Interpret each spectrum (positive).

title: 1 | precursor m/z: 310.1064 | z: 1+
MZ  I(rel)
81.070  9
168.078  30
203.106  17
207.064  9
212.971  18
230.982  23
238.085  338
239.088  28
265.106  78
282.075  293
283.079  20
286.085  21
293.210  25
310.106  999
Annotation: Fragments: 282.075 C16H12NO4+, 238.085 C15H12NO2+. C18H16NO4+; most likely C18H15NO4 as [M+H]+. No structure assigned. Estimated probability 0.91. RT = 2.9 min.
Candidates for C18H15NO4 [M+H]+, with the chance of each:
- ethyl 4-(1,3-dioxo-4H-isoquinolin-2-yl)benzoate, CCOC(=O)c1ccc(N2C(=O)Cc3ccccc3C2=O)cc1, p=0.39
- ethyl 2-(4-hydroxyphenyl)-4-oxoquinoline-1-carboxylate, CCOC(=O)n1c(-c2ccc(O)cc2)cc(=O)c2ccccc21, p=0.04
- not listed, p=0.57

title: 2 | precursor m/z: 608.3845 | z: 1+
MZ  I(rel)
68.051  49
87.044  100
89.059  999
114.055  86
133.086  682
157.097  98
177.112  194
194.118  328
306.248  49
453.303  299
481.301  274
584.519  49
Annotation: Ion formula C26H58NO14+; adduct and structure open. Class: Organooxygen compounds. Estimated probability 0.98. RT = 3.3 min

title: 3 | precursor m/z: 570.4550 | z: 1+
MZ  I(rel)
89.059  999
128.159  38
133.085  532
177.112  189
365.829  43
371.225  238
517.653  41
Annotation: Fragments: 371.225 C16H35O9+, 177.112 C8H17O4+, 133.085 C6H13O3+, 89.059 C4H9O2+. C29H64NO9+; most likely C29H60O9 as [M+NH4]+. No structure assigned. Class: Organooxygen compounds. Estimated probability 0.95. RT = 7.6 min.
Candidates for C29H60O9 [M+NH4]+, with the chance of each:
- CCCCCCCCCCCC(C)OCCOCCOCCOCCOCCOCCOCCOCCO, p=0.26
- CCCCCCCCCCCCCOCCOCCOCCOCCOCCOCCOCCOCCO, p=0.14
- CCCCCCCCCCC(CC)OCCOCCOCCOCCOCCOCCOCCOCCO (in silico), p=0.04
- CCCCCCC(CCCCCC)OCCOCCOCCOCCOCCOCCOCCOCCO (in silico), p=0.03
- not listed, p=0.53

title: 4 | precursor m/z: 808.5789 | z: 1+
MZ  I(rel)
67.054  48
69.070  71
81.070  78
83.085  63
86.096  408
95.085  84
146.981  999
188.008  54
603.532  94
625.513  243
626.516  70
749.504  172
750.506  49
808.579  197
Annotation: Ion formula C44H84NNaO8P+; adduct and structure open. Class: Glycerophospholipids. Estimated probability 0.99. RT = 9.3 min

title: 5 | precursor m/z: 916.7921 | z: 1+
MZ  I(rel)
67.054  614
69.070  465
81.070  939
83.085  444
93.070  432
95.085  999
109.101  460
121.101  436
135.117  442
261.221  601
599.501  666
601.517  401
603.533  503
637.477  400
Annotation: Main product ions: 95.085 C7H11+, 81.070 C6H9+. Ion formula C57H106NO7+; adduct and structure open. Class: Glycerolipids. Estimated probability 0.91. RT = 12.0 min

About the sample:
Mass spectrometer: Q Exactive
Sample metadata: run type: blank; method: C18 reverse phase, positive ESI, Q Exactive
Study: Chemical and Genetic Fungal Diversity
Repository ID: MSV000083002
